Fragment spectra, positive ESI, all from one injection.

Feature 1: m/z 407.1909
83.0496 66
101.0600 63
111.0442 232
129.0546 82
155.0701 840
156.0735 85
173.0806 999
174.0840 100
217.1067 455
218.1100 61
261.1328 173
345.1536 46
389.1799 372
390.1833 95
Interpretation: C18H31O10+; most likely C18H30O10 as [M+H]+. No structure assigned. Class: Carboxylic acids and derivatives. Estimated probability 0.99. Eluted at 195 s.
Assigned peaks: 389.1799: C18H29O9+ (loss of H2O); 345.1536: C16H25O8+ (loss of C2H6O2); 261.1328: C12H21O6+; 217.1067: C10H17O5+; 129.0546: C6H9O3+; 111.0442: C6H7O2+; 101.0600: C5H9O2+; 83.0496: C5H7O+

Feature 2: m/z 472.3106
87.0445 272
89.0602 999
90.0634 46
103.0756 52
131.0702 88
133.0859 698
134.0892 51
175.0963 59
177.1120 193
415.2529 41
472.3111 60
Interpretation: C21H46NO10+; most likely C21H42O10 as [M+NH4]+. No structure assigned. Class: Organooxygen compounds. Estimated probability 0.92. Eluted at 195 s.
Assigned peaks: 472.3111: C21H46NO10+ (precursor); 415.2529: C18H39O10+ (loss of C3H7N); 177.1120: C8H17O4+; 175.0963: C8H15O4+; 131.0702: C6H11O3+; 103.0756: C5H11O2+; 89.0602: C4H9O2+; 87.0445: C4H7O2+
Candidates for C21H42O10 [M+NH4]+, with the chance of each: 0.08 C=C(C)OCCOCCOCCOCCOCCOCCOCCOCCOCCO (in silico); 0.04 CC1(C)OCCOCCOCCOCCOCCOCCOCCOCCOCCO1 (in silico); 0.88 other

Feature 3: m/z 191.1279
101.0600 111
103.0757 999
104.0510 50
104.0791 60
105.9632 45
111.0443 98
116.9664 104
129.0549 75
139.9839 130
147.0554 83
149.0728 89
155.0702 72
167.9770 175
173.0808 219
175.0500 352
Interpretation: Ion formula C9H19O4+; adduct and structure open. Estimated probability 0.95. Eluted at 196 s.
Assigned peaks: 129.0549: C6H9O3+ (loss of C3H10O); 111.0443: C6H7O2+ (loss of C3H12O2); 103.0757: C5H11O2+ (loss of C4H8O2); 101.0600: C5H9O2+ (loss of C4H10O2)
Candidates, with the chance of each: 0.15 COCCOCCOCCOCCO as [M+H-H2O]+; 0.06 1,4,7,10-tetraoxacyclotridecane, C1COCCOCCOCCOC1 as [M+H]+; 0.79 other

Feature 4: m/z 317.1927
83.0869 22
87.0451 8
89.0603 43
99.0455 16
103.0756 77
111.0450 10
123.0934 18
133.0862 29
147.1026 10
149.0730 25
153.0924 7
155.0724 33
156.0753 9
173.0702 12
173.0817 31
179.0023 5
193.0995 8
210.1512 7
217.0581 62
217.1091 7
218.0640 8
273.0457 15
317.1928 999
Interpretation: C14H30NaO6+; most likely C14H30O6 as [M+Na]+. No structure assigned. Class: Organooxygen compounds. Another ion of the same compound would help confirm this. Estimated probability 0.91. Eluted at 197 s.
Assigned peaks: 317.1928: C14H30NaO6+ (precursor); 153.0924: C9H13O2+; 147.1026: C7H15O3+; 111.0450: C6H7O2+; 103.0756: C5H11O2+; 99.0455: C5H7O2+; 89.0603: C4H9O2+; 87.0451: C4H7O2+; 83.0869: C6H11+

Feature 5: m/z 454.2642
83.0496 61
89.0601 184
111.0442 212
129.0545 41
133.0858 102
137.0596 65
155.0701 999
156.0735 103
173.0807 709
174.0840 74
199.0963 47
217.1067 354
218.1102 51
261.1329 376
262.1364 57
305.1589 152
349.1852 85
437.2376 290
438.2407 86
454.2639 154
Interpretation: C20H40NO10+; most likely C20H36O10 as [M+NH4]+. No structure assigned. Class: Carboxylic acids and derivatives. Estimated probability 0.99. Eluted at 199 s.
Assigned peaks: 454.2639: C20H40NO10+ (precursor); 437.2376: C20H37O10+ (loss of NH3); 349.1852: C16H29O8+; 305.1589: C14H25O7+; 261.1329: C12H21O6+; 217.1067: C10H17O5+; 199.0963: C10H15O4+; 137.0596: C8H9O2+; 129.0545: C6H9O3+; 111.0442: C6H7O2+; 89.0601: C4H9O2+; 83.0496: C5H7O+
Candidates for C20H36O10 [M+NH4]+, with the chance of each: 0.15 O=C1CCCCC(=O)OCCOCCOCCOCCOCCOCCOCCO1 (in silico); 0.85 other

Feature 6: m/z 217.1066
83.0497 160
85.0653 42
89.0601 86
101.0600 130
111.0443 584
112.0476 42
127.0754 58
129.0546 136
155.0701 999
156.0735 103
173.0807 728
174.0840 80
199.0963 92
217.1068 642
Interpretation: Ion formula C10H17O5+; adduct and structure open. Possibly formed in the source. Estimated probability 0.99. Eluted at 200 s.
Assigned peaks: 217.1068: C10H17O5+ (precursor); 199.0963: C10H15O4+ (loss of H2O); 129.0546: C6H9O3+ (loss of C4H8O2); 127.0754: C7H11O2+ (loss of C3H6O3); 111.0443: C6H7O2+; 101.0600: C5H9O2+; 89.0601: C4H9O2+; 85.0653: C5H9O+; 83.0497: C5H7O+

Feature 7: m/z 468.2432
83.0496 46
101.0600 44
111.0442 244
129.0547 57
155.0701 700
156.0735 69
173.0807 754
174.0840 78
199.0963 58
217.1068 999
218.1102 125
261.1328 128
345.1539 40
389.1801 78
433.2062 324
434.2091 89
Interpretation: C20H38NO11+; most likely C20H34O11 as [M+NH4]+. No structure assigned. Class: Carboxylic acids and derivatives. Estimated probability 0.97. Eluted at 200 s.
Assigned peaks: 433.2062: C20H33O10+ (loss of H2O + NH3); 389.1801: C18H29O9+ (loss of C2H9NO2); 261.1328: C12H21O6+; 217.1068: C10H17O5+; 199.0963: C10H15O4+; 129.0547: C6H9O3+; 111.0442: C6H7O2+; 101.0600: C5H9O2+; 83.0496: C5H7O+
Candidates for C20H34O11 [M+NH4]+, with the chance of each: 0.07 O=C(O)CCCCC(=O)OCCOCCOCCOCCOC(=O)CCCCC(=O)O; 0.05 O=C(CCCCC(=O)OCCOCCOC(=O)CCCCC(=O)OCCO)OCCO (in silico); 0.88 other

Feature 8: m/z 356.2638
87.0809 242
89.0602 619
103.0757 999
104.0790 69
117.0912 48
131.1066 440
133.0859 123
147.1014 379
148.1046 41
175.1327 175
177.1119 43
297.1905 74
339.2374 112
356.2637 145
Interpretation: C16H38NO7+; most likely C16H34O7 as [M+NH4]+. No structure assigned. Class: Organooxygen compounds. Estimated probability 1.00. Eluted at 200 s.
Assigned peaks: 356.2637: C16H38NO7+ (precursor); 339.2374: C16H35O7+ (loss of NH3); 297.1905: C13H29O7+ (loss of C3H9N); 177.1119: C8H17O4+; 175.1327: C9H19O3+; 147.1014: C7H15O3+; 131.1066: C7H15O2+; 117.0912: C6H13O2+; 103.0757: C5H11O2+; 89.0602: C4H9O2+; 87.0809: C5H11O+
Candidates for C16H34O7 [M+NH4]+, with the chance of each: 0.26 CCCOCCOCCOCCOCCOCCOCCOC; 0.12 COCCOCCOCCOCCOCCOCCOC(C)C; 0.62 other

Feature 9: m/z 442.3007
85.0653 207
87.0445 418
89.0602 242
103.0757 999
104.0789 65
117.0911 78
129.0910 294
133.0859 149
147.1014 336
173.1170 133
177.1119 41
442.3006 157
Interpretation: C20H44NO9+; most likely C20H40O9 as [M+NH4]+. No structure assigned. Class: Organooxygen compounds. Estimated probability 0.92. Eluted at 200 s.
Assigned peaks: 442.3006: C20H44NO9+ (precursor); 177.1119: C8H17O4+; 173.1170: C9H17O3+; 147.1014: C7H15O3+; 129.0910: C7H13O2+; 117.0911: C6H13O2+; 103.0757: C5H11O2+; 89.0602: C4H9O2+; 87.0445: C4H7O2+; 85.0653: C5H9O+
Candidates for C20H40O9 [M+NH4]+, with the chance of each: 0.44 C=CCOCCOCCOCCOCCOCCOCCOCCOCCOC; 0.04 COCCOCCOCCOCCOCCOCCOCCC(=O)OC(C)(C)C; 0.03 C=C(C)OCCOCCOCCOCCOCCOCCOCCOCCOC (in silico); 0.49 other

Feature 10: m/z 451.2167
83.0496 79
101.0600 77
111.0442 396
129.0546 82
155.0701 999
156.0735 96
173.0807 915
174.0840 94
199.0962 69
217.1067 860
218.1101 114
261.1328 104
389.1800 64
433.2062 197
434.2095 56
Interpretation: C20H35O11+; most likely C20H34O11 as [M+H]+. No structure assigned. Class: Carboxylic acids and derivatives. Estimated probability 1.00. Eluted at 200 s.
Assigned peaks: 433.2062: C20H33O10+ (loss of H2O); 389.1800: C18H29O9+ (loss of C2H6O2); 261.1328: C12H21O6+; 217.1067: C10H17O5+; 199.0962: C10H15O4+; 129.0546: C6H9O3+; 111.0442: C6H7O2+; 101.0600: C5H9O2+; 83.0496: C5H7O+
Candidates for C20H34O11 [M+H]+, with the chance of each: 0.08 O=C(O)CCCCC(=O)OCCOCCOC(=O)CCCCC(=O)OCCOCCO (in silico); 0.06 O=C(CCCCC(=O)OCCOCCOC(=O)CCCCC(=O)OCCO)OCCO (in silico); 0.86 other

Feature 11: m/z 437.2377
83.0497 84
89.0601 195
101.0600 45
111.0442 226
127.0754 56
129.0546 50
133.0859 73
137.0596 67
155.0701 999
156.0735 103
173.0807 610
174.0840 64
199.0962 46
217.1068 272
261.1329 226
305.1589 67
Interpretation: C20H37O10+; most likely C20H36O10 as [M+H]+. No structure assigned. Estimated probability 0.92. Eluted at 201 s.
Assigned peaks: 305.1589: C14H25O7+; 261.1329: C12H21O6+; 217.1068: C10H17O5+; 199.0962: C10H15O4+; 137.0596: C8H9O2+; 129.0546: C6H9O3+; 127.0754: C7H11O2+; 111.0442: C6H7O2+; 101.0600: C5H9O2+; 89.0601: C4H9O2+; 83.0497: C5H7O+
Candidates for C20H36O10 [M+H]+, with the chance of each: 0.14 O=C1CCCCC(=O)OCCOCCOCCOCCOCCOCCOCCO1 (in silico); 0.86 other

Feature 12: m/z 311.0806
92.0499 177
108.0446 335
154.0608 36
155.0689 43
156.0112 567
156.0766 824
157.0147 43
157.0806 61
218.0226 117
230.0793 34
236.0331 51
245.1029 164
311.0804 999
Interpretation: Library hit: Sulfadimethoxine; C12H14N4O4S; [M+H]+; COc1cc(NS(=O)(=O)c2ccc(N)cc2)nc(OC)n1. The spectrum does not separate it from Sulfadoxine (COc1ncnc(NS(=O)(=O)c2ccc(N)cc2)c1OC). Belongs to Benzenoids > Benzene and substituted derivatives. Eluted at 202 s.
Assigned peaks: 311.0804: C12H15N4O4S+ (precursor); 245.1029: C12H13N4O2+ (loss of H2O2S); 156.0766: C6H10N3O2+; 156.0112: C6H6NO2S+; 154.0608: C6H8N3O2+; 108.0446: C6H6NO+; 92.0499: C6H6N+

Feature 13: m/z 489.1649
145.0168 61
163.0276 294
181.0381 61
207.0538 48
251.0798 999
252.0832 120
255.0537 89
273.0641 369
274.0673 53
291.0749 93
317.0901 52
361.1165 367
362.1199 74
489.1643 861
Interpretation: No annotation. Eluted at 202 s.

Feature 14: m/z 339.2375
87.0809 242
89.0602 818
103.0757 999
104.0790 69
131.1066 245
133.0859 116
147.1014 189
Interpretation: C16H35O7+; most likely C16H34O7 as [M+H]+. No structure assigned. Class: Organooxygen compounds. Estimated probability 1.00. Eluted at 202 s.
Assigned peaks: 147.1014: C7H15O3+; 131.1066: C7H15O2+; 103.0757: C5H11O2+; 89.0602: C4H9O2+; 87.0809: C5H11O+
Candidates for C16H34O7 [M+H]+, with the chance of each: 0.30 CCCOCCOCCOCCOCCOCCOCCOC; 0.11 COCCOCCOCCOCCOCCOCCOC(C)C; 0.59 other

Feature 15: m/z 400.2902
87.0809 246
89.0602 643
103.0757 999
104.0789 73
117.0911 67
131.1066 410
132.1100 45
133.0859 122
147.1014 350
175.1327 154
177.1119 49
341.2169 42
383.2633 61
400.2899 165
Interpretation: C18H42NO8+; most likely C18H38O8 as [M+NH4]+. No structure assigned. Class: Organooxygen compounds. Estimated probability 1.00. Eluted at 205 s.
Assigned peaks: 400.2899: C18H42NO8+ (precursor); 383.2633: C18H39O8+ (loss of NH3); 341.2169: C15H33O8+ (loss of C3H9N); 177.1119: C8H17O4+; 175.1327: C9H19O3+; 147.1014: C7H15O3+; 131.1066: C7H15O2+; 117.0911: C6H13O2+; 103.0757: C5H11O2+; 89.0602: C4H9O2+; 87.0809: C5H11O+
Candidates for C18H38O8 [M+NH4]+, with the chance of each: 0.30 CCCOCCOCCOCCOCCOCCOCCOCCOC; 0.09 COCCOCCOCCOCCOCCOCCOCCOC(C)C; 0.61 other

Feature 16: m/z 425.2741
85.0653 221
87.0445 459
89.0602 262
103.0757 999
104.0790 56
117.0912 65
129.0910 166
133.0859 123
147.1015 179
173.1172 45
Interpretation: C20H41O9+; most likely C20H40O9 as [M+H]+. No structure assigned. Class: Organooxygen compounds. Estimated probability 0.93. Eluted at 206 s.
Assigned peaks: 173.1172: C9H17O3+; 147.1015: C7H15O3+; 129.0910: C7H13O2+; 117.0912: C6H13O2+; 103.0757: C5H11O2+; 89.0602: C4H9O2+; 87.0445: C4H7O2+; 85.0653: C5H9O+
Candidates for C20H40O9 [M+H]+, with the chance of each: 0.47 C=CCOCCOCCOCCOCCOCCOCCOCCOCCOC; 0.03 C=C(C)OCCOCCOCCOCCOCCOCCOCCOCCOC (in silico); 0.50 other

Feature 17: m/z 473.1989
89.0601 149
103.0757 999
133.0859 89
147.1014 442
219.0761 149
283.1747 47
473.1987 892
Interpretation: C20H34NaO11+; most likely C20H34O11 as [M+Na]+. No structure assigned. Class: Carboxylic acids and derivatives. Another ion of the same compound would help confirm this. Estimated probability 0.93. Eluted at 207 s.
Assigned peaks: 473.1987: C20H34NaO11+ (precursor); 283.1747: C12H27O7+; 147.1014: C7H15O3+; 103.0757: C5H11O2+; 89.0601: C4H9O2+

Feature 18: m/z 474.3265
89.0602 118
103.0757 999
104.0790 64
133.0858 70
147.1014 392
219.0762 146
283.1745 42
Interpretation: C21H48NO10+; most likely C21H44O10 as [M+NH4]+. No structure assigned. Class: Organooxygen compounds. Estimated probability 0.98. Eluted at 207 s.
Assigned peaks: 283.1745: C12H27O7+; 147.1014: C7H15O3+; 103.0757: C5H11O2+; 89.0602: C4H9O2+

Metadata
Species: Homo sapiens
Instrument: Q Exactive
Study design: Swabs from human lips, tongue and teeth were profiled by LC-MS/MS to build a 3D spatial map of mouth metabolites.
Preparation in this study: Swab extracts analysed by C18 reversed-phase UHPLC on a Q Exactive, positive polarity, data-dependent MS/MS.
Material: mouth swab
Method: C18 RP-UHPLC, Q Exactive, positive mode
Study: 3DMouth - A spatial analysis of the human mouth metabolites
